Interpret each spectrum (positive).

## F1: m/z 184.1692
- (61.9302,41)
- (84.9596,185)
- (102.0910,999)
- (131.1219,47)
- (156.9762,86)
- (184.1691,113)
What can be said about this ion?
Likely formula C11H21NO ([M+H]+, ion C11H22NO+). (p = 0.92). Observed at 34 s.
Peak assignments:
  102.0910 C5H12NO+ (loss of C6H10)
  184.1691 C11H22NO+ precursor

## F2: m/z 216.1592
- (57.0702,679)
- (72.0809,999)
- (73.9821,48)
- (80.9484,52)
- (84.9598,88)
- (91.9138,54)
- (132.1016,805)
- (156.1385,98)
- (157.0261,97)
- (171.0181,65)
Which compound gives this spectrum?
Likely formula C11H21NO3 ([M+H]+, ion C11H22NO3+). (p = 0.93). Observed at 224 s.
Peak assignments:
  57.0702 C4H9+
  72.0809 C4H10N+
  132.1016 C6H14NO2+ (loss of C5H8O)
  156.1385 C9H18NO+ (loss of C2H4O2)

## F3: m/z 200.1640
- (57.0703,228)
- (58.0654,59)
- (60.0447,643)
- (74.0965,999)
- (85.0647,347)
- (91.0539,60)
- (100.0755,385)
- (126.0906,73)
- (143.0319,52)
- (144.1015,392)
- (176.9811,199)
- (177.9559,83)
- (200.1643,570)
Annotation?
Composition C11H22NO2+; not identified further. (p = 0.99). Observed at 241 s.
Peak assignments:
  57.0703 C4H9+
  58.0654 C3H8N+
  60.0447 C2H6NO+
  74.0965 C4H12N+
  85.0647 C5H9O+
  91.0539 C7H7+
  100.0755 C5H10NO+
  126.0906 C7H12NO+ (loss of C4H10O)
  144.1015 C7H14NO2+ (loss of C4H8)
  200.1643 C11H22NO2+ precursor

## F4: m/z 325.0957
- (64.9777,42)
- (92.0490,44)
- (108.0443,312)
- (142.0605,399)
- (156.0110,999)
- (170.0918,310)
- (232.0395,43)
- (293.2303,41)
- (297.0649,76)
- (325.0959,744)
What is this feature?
Likely formula C13H16N4O4S ([M+H]+, ion C13H17N4O4S+). (p = 0.99). Observed at 244 s.
Peak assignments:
  92.0490 C6H6N+
  108.0443 C6H6NO+
  142.0605 C5H8N3O2+
  156.0110 C6H6NO2S+
  170.0918 C7H12N3O2+
  232.0395 C7H10N3O4S+ (loss of C6H7N)
  297.0649 C11H13N4O4S+ (loss of C2H4)
  325.0959 C13H17N4O4S+ precursor
Candidates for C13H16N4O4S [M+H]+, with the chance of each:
  0.09 CCOc1nc(NS(=O)(=O)c2ccc(N)cc2)cc(OC)n1 (in silico)
  0.05 CCOc1cc(NS(=O)(=O)c2ccc(N)cc2)nc(OC)n1 (in silico)
  0.03 CCOc1cc(OC)nc(NS(=O)(=O)c2ccc(N)cc2)n1 (in silico)
  0.83 none of these

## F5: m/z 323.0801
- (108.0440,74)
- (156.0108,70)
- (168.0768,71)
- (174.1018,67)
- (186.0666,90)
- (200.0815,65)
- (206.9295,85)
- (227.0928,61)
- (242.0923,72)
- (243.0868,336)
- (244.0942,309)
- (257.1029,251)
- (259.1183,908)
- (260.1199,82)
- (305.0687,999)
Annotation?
Likely formula C13H14N4O4S ([M+H]+, ion C13H15N4O4S+). (p = 0.99). Observed at 246 s.
Peak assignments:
  108.0440 C6H6NO+
  156.0108 C6H6NO2S+
  168.0768 C7H10N3O2+
  174.1018 C10H12N3+
  186.0666 C10H8N3O+
  200.0815 C11H10N3O+
  227.0928 C12H11N4O+ (loss of CH4O3S)
  242.0923 C13H12N3O2+ (loss of H3NO2S)
  243.0868 C12H11N4O2+ (loss of CH4O2S)
  244.0942 C12H12N4O2+•
  257.1029 C13H13N4O2+ (loss of H2O2S)
  259.1183 C13H15N4O2+ (loss of O2S)
  305.0687 C13H13N4O3S+ (loss of H2O)

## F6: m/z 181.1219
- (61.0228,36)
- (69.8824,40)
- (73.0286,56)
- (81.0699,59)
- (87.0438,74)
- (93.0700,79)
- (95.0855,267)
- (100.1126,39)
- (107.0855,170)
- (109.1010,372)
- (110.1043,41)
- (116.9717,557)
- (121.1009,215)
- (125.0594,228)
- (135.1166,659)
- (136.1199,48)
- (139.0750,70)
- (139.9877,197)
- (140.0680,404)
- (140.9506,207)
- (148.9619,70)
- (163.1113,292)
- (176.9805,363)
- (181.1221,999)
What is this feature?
Likely formula C11H16O2 ([M+H]+, ion C11H17O2+). (p = 0.93). Observed at 259 s.
Peak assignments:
  73.0286 C3H5O2+
  81.0699 C6H9+
  87.0438 C4H7O2+ (loss of C7H10)
  93.0700 C7H9+ (loss of C4H8O2)
  95.0855 C7H11+ (loss of C4H6O2)
  107.0855 C8H11+ (loss of C3H6O2)
  109.1010 C8H13+ (loss of C3H4O2)
  121.1009 C9H13+ (loss of C2H4O2)
  125.0594 C7H9O2+ (loss of C4H8)
  135.1166 C10H15+ (loss of CH2O2)
  139.0750 C8H11O2+ (loss of C3H6)
  163.1113 C11H15O+ (loss of H2O)
  181.1221 C11H17O2+ precursor
Candidates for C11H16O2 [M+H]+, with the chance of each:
  0.33 Dihydroactinidiolide, CC1(C)CCCC2(C)OC(=O)C=C12
  0.04 C=C1C2(C(=O)O)CCC(C2)C1(C)C
  0.04 1,2,6-trimethyl-4-oxatricyclo[4.2.1.03,7]nonan-5-one, CC1C2OC(=O)C3(C)CC1(C)CC23
  0.03 C=C1C(=O)OC2(C)CCC1C2(C)C (in silico)
  0.56 none of these

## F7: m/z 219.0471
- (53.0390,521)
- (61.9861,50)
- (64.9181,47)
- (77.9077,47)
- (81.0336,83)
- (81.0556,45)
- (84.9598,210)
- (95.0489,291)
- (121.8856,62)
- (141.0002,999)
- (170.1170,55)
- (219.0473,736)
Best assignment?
[M+H]+ of C12H10O2S: Diphenylsulfone, O=S(=O)(c1ccccc1)c1ccccc1. (p = 0.94). Observed at 283 s.
Peak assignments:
  53.0390 C4H5+
  81.0336 C5H5O+
  95.0489 C6H7O+
  141.0002 C6H5O2S+ from *S(=O)(=O)c1ccccc1
  219.0473 C12H11O2S+ precursor
Candidates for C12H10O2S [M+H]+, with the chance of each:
  0.94 Diphenylsulfone, O=S(=O)(c1ccccc1)c1ccccc1
  0.06 none of these

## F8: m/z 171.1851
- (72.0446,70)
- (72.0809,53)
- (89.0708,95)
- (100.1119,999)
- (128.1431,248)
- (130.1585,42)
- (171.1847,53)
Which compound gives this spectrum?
Composition C10H23N2+; not identified further. (p = 0.98). Observed at 708 s.
Peak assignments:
  72.0809 C4H10N+ (loss of C6H13N)
  100.1119 C6H14N+ (loss of C4H9N)
  128.1431 C8H18N+ (loss of C2H5N)
  130.1585 C8H20N+ (loss of C2H3N)
  171.1847 C10H23N2+ precursor

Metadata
MS platform: Q Exactive
Study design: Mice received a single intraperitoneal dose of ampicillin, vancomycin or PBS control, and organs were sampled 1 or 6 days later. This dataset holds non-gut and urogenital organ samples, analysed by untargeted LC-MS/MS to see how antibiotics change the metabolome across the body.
Run type: blank
Title: ABX 3D Mouse Plates 22-28
